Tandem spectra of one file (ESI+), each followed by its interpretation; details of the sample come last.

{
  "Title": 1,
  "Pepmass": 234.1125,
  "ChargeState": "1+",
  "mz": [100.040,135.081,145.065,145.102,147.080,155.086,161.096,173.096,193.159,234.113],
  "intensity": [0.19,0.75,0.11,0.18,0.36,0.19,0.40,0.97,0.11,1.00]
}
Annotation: Composition C13H16NO3+; not identified further. Class: Phenol ethers. Elutes at 491 s.
Peak formulas, by exact mass: 234.113 precursor | 173.096 C12H13O+ (CH3NO2 lost) | 161.096 C11H13O+ (C2H3NO2 lost) | 155.086 C12H11+ (CH5NO3 lost) | 147.080 C10H11O+ (C3H5NO2 lost) | 145.102 C11H13+ (C2H3NO3 lost) | 145.065 C10H9O+ (C3H7NO2 lost) | 135.081 C9H11O+ (C4H5NO2 lost) | 100.040 C4H6NO2+

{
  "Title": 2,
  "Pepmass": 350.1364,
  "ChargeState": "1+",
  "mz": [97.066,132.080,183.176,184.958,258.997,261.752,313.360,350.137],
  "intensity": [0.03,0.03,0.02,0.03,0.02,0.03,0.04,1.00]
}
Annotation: Unassigned. Elutes at 491 s.

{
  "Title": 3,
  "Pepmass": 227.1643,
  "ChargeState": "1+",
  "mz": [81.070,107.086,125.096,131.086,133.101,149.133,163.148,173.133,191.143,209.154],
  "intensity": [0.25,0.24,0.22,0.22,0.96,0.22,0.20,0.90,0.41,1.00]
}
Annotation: Composition C13H23O3+; not identified further. Elutes at 493 s.
Peak formulas, by exact mass: 209.154 C13H21O2+ (H2O lost) | 191.143 C13H19O+ (2 H2O lost) | 173.133 C13H17+ (3 H2O lost) | 163.148 C12H19+ (CH2O2 + H2O lost) | 149.133 C11H17+ (C2H6O3 lost) | 133.101 C10H13+ (C3H10O3 lost) | 131.086 C10H11+ (C3H12O3 lost) | 125.096 C8H13O+ | 107.086 C8H11+ | 81.070 C6H9+

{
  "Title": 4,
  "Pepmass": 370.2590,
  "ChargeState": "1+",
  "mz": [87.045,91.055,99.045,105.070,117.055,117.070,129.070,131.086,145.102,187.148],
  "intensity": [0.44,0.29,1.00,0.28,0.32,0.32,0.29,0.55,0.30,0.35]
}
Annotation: Likely formula C20H32O5 ([M+NH4]+, ion C20H36NO5+). Elutes at 493 s.
Peak formulas, by exact mass: 187.148 C14H19+ | 145.102 C11H13+ | 131.086 C10H11+ | 129.070 C10H9+ | 117.070 C9H9+ | 117.055 C5H9O3+ | 105.070 C8H9+ | 99.045 C5H7O2+ | 91.055 C7H7+ | 87.045 C4H7O2+

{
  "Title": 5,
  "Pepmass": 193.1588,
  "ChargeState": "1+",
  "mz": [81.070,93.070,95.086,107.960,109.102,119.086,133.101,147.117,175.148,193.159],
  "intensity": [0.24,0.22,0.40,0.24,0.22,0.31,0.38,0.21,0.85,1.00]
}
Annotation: Composition C13H21O+; not identified further. Possibly formed in the source. Elutes at 494 s.
Peak formulas, by exact mass: 193.159 precursor | 175.148 C13H19+ (H2O lost) | 147.117 C11H15+ (C2H6O lost) | 133.101 C10H13+ (C3H8O lost) | 119.086 C9H11+ (C4H10O lost) | 109.102 C8H13+ (C5H8O lost) | 95.086 C7H11+ (C6H10O lost) | 93.070 C7H9+ | 81.070 C6H9+

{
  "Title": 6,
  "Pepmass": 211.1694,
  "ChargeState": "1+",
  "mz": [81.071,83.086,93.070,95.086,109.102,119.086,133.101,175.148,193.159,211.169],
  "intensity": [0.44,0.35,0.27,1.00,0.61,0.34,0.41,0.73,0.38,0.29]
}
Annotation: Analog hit: 3-hydroxylauric acid | CCCCCCCCCC(O)CC(=O)O | [M+H-H2O]+ | delta +12.0000 | +C. That gives C13H23O2+. The formula is firmer than the structure. Elutes at 494 s.
Peak formulas, by exact mass: 211.169 precursor | 193.159 C13H21O+ (H2O lost) | 175.148 C13H19+ (2 H2O lost) | 133.101 C10H13+ (C3H10O2 lost) | 109.102 C8H13+ | 95.086 C7H11+ | 93.070 C7H9+ | 83.086 C6H11+ | 81.071 C6H9+

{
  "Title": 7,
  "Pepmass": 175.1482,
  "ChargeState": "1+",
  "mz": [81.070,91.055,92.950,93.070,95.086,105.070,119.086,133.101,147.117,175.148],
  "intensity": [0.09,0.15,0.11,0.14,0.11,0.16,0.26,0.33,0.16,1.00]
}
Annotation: Composition C13H19+; not identified further. Possibly formed in the source. Elutes at 494 s.
Peak formulas, by exact mass: 175.148 precursor | 147.117 C11H15+ (C2H4 lost) | 133.101 C10H13+ (C3H6 lost) | 119.086 C9H11+ (C4H8 lost) | 105.070 C8H9+ (C5H10 lost) | 95.086 C7H11+ (C6H8 lost) | 93.070 C7H9+ (C6H10 lost) | 91.055 C7H7+ (C6H12 lost) | 81.070 C6H9+ (C7H10 lost)

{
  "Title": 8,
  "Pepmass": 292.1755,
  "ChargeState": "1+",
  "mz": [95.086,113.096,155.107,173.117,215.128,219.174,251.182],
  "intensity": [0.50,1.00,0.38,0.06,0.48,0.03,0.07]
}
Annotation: Composition C13H26NO6+; not identified further. Class: Carboxylic acids and derivatives. Elutes at 499 s.
Peak formulas, by exact mass: 215.128 C11H19O4+ (C2H7NO2 lost) | 173.117 C9H17O3+ | 155.107 C9H15O2+ | 113.096 C7H13O+ | 95.086 C7H11+

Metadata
Sample origin: Pseudo-nitzschia cuspidata
Acquired on: Q Exactive
Extract: 20% methanol
Method: Q Exactive, positive mode, top5 DDA
Material: cell extract
Study: Pseudonitzschia Cell Extracts 191228
MassIVE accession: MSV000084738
